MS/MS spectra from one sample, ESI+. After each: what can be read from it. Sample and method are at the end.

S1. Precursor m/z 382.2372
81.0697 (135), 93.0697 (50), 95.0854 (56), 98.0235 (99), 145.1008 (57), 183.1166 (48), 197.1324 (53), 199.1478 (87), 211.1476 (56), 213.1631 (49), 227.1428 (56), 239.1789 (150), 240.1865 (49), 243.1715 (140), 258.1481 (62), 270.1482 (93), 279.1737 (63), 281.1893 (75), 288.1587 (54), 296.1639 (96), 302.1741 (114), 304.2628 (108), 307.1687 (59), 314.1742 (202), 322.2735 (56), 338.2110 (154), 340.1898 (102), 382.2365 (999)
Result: Ion formula C24H32NO3+; adduct and structure open. tR 369 s.
Assigned peaks: 81.0697 C6H9+ | 93.0697 C7H9+ | 95.0854 C7H11+ | 98.0235 C4H4NO2+ | 145.1008 C11H13+ | 183.1166 C14H15+ | 197.1324 C15H17+ | 199.1478 C15H19+ | 211.1476 C16H19+ | 213.1631 C16H21+ | 227.1428 C16H19O+ | 239.1789 C18H23+ | 240.1865 C18H24+• | 258.1481 C16H20NO2+ | 270.1482 C17H20NO2+ | 279.1737 C20H23O+ | 281.1893 C20H25O+ | 288.1587 C17H22NO3+ | 296.1639 C19H22NO2+ | 302.1741 C18H24NO3+ | 307.1687 C21H23O2+ | 314.1742 C19H24NO3+ | 338.2110 C22H28NO2+ | 340.1898 C21H26NO3+ | 382.2365 C24H32NO3+ precursor
Possible structures for C24H33NO4 [M+H-H2O]+ (probability): Altersetin, CC=CC=CC1C=CC2CC(C)CCC2C1(C)C(O)=C1C(=O)NC(C(C)O)C1=O 30% | none of these 70%

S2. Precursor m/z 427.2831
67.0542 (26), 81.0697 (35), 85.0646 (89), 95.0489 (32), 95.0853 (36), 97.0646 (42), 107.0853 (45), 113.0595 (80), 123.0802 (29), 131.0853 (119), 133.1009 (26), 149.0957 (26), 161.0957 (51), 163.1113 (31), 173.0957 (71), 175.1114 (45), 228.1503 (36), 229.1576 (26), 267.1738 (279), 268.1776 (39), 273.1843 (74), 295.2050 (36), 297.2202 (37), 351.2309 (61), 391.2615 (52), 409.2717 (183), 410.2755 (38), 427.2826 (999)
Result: Ion formula C27H39O4+; adduct and structure open. Likely class: Steroids and steroid derivatives. tR 368 s.
Assigned peaks: 67.0542 C5H7+ | 81.0697 C6H9+ | 85.0646 C5H9O+ | 95.0489 C6H7O+ | 95.0853 C7H11+ | 97.0646 C6H9O+ | 107.0853 C8H11+ | 113.0595 C6H9O2+ | 123.0802 C8H11O+ | 131.0853 C10H11+ | 133.1009 C10H13+ | 149.0957 C10H13O+ | 161.0957 C11H13O+ | 163.1113 C11H15O+ | 173.0957 C12H13O+ | 175.1114 C12H15O+ | 228.1503 C16H20O+• | 229.1576 C16H21O+ | 267.1738 C19H23O+ | 273.1843 C18H25O2+ | 295.2050 C21H27O+ | 297.2202 C21H29O+ | 351.2309 C24H31O2+ | 391.2615 C27H35O2+ | 409.2717 C27H37O3+ | 427.2826 C27H39O4+ precursor

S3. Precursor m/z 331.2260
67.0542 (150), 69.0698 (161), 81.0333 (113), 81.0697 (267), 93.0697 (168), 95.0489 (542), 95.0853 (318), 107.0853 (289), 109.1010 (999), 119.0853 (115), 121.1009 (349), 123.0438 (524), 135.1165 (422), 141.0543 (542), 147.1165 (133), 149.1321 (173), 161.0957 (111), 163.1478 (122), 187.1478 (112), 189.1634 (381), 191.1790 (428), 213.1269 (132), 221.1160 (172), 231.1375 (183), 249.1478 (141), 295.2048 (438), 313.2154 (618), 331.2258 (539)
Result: C21H31O3+; most likely C21H30O3 as [M+H]+. No structure assigned. Likely class: Prenol lipids. tR 368 s.
Assigned peaks: 67.0542 C5H7+ | 69.0698 C5H9+ | 81.0333 C5H5O+ | 81.0697 C6H9+ | 93.0697 C7H9+ | 95.0489 C6H7O+ | 95.0853 C7H11+ | 107.0853 C8H11+ | 109.1010 C8H13+ | 119.0853 C9H11+ | 123.0438 C7H7O2+ | 135.1165 C10H15+ | 141.0543 C7H9O3+ | 147.1165 C11H15+ | 149.1321 C11H17+ | 161.0957 C11H13O+ | 163.1478 C12H19+ | 187.1478 C14H19+ | 189.1634 C14H21+ | 191.1790 C14H23+ | 213.1269 C15H17O+ | 221.1160 C13H17O3+ | 231.1375 C15H19O2+ | 249.1478 C15H21O3+ | 295.2048 C21H27O+ | 313.2154 C21H29O2+ | 331.2258 C21H31O3+ precursor

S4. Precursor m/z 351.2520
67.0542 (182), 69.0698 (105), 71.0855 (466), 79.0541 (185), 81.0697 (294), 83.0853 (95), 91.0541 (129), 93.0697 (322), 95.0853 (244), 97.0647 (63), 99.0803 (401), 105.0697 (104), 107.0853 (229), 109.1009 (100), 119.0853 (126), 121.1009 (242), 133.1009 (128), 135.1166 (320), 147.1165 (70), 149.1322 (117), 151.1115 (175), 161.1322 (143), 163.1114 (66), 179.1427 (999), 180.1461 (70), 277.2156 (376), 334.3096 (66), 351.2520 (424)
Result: Ion formula C21H35O4+; adduct and structure open. tR 372 s.
Assigned peaks: 67.0542 C5H7+ | 69.0698 C5H9+ | 71.0855 C5H11+ | 79.0541 C6H7+ | 81.0697 C6H9+ | 83.0853 C6H11+ | 91.0541 C7H7+ | 93.0697 C7H9+ | 95.0853 C7H11+ | 97.0647 C6H9O+ | 99.0803 C6H11O+ | 105.0697 C8H9+ | 107.0853 C8H11+ | 109.1009 C8H13+ | 119.0853 C9H11+ | 133.1009 C10H13+ | 135.1166 C10H15+ | 147.1165 C11H15+ | 149.1322 C11H17+ | 151.1115 C10H15O+ | 161.1322 C12H17+ | 163.1114 C11H15O+ | 179.1427 C12H19O+ | 277.2156 C18H29O2+ | 351.2520 C21H35O4+ precursor

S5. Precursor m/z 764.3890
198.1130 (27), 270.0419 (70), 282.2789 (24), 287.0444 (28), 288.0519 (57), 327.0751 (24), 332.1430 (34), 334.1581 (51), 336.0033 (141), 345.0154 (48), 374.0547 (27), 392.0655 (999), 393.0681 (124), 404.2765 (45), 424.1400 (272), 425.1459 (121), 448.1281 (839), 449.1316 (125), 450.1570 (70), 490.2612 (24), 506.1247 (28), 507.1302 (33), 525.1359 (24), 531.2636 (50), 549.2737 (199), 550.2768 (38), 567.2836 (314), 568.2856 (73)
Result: No annotation. tR 372 s.

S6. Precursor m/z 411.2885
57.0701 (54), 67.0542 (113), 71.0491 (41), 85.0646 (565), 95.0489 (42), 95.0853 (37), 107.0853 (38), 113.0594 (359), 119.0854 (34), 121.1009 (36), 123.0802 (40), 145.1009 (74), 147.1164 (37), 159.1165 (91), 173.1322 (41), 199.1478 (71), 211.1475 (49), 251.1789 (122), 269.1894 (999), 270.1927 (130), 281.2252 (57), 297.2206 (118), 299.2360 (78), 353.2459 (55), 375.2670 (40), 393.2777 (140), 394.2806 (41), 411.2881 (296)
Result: Ion formula C27H39O3+; adduct and structure open. Likely class: Steroids and steroid derivatives. tR 368 s.
Assigned peaks: 57.0701 C4H9+ | 67.0542 C5H7+ | 71.0491 C4H7O+ | 85.0646 C5H9O+ | 95.0489 C6H7O+ | 113.0594 C6H9O2+ | 123.0802 C8H11O+ | 145.1009 C11H13+ | 159.1165 C12H15+ | 173.1322 C13H17+ | 199.1478 C15H19+ | 211.1475 C16H19+ | 251.1789 C19H23+ | 269.1894 C19H25O+ | 281.2252 C21H29+ | 297.2206 C21H29O+ | 299.2360 C21H31O+ | 353.2459 C24H33O2+ | 375.2670 C27H35O+ | 393.2777 C27H37O2+ | 411.2881 C27H39O3+ precursor

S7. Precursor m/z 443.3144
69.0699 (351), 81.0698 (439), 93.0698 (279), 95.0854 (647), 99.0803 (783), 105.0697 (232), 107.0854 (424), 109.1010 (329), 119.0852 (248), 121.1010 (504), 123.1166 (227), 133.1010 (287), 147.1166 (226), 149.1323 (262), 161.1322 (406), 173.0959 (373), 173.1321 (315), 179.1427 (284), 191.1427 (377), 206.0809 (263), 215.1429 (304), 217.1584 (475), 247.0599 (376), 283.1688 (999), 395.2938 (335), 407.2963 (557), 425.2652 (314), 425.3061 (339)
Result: Ion formula C28H43O4+; adduct and structure open. tR 366 s.
Assigned peaks: 69.0699 C5H9+ | 81.0698 C6H9+ | 93.0698 C7H9+ | 95.0854 C7H11+ | 99.0803 C6H11O+ | 105.0697 C8H9+ | 107.0854 C8H11+ | 109.1010 C8H13+ | 119.0852 C9H11+ | 123.1166 C9H15+ | 133.1010 C10H13+ | 147.1166 C11H15+ | 149.1323 C11H17+ | 161.1322 C12H17+ | 173.0959 C12H13O+ | 173.1321 C13H17+ | 179.1427 C12H19O+ | 191.1427 C13H19O+ | 215.1429 C15H19O+ | 217.1584 C15H21O+ | 283.1688 C19H23O2+ | 395.2938 C27H39O2+

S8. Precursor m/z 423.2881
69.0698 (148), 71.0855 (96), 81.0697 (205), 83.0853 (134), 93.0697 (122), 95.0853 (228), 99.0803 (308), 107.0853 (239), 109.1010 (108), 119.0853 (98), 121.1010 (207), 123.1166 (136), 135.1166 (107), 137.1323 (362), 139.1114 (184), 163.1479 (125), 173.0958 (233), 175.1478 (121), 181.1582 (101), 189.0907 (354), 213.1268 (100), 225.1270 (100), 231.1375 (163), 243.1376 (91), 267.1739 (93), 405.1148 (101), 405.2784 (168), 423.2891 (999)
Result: Ion formula probably C28H39O3+. tR 368 s.
Assigned peaks: 69.0698 C5H9+ | 71.0855 C5H11+ | 81.0697 C6H9+ | 83.0853 C6H11+ | 93.0697 C7H9+ | 95.0853 C7H11+ | 99.0803 C6H11O+ | 107.0853 C8H11+ | 109.1010 C8H13+ | 119.0853 C9H11+ | 123.1166 C9H15+ | 135.1166 C10H15+ | 137.1323 C10H17+ | 139.1114 C9H15O+ | 163.1479 C12H19+ | 173.0958 C12H13O+ | 175.1478 C13H19+ | 181.1582 C12H21O+ | 189.0907 C12H13O2+ | 213.1268 C15H17O+ | 225.1270 C16H17O+ | 231.1375 C15H19O2+ | 243.1376 C16H19O2+ | 267.1739 C19H23O+ | 405.2784 C28H37O2+ | 423.2891 C28H39O3+ precursor

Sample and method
Organism or sample type: Alternaria
Acquired on: Q Exactive
Preparation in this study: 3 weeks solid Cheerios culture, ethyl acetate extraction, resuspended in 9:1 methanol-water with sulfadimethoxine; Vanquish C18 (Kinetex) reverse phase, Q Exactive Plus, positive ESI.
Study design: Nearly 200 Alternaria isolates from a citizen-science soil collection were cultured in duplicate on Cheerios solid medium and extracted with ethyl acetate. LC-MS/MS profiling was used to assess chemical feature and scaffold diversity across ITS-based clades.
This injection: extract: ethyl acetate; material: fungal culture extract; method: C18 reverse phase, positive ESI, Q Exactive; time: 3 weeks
Project: Chemical and Genetic Fungal Diversity
Tags: LCMS, ALTERNARIA
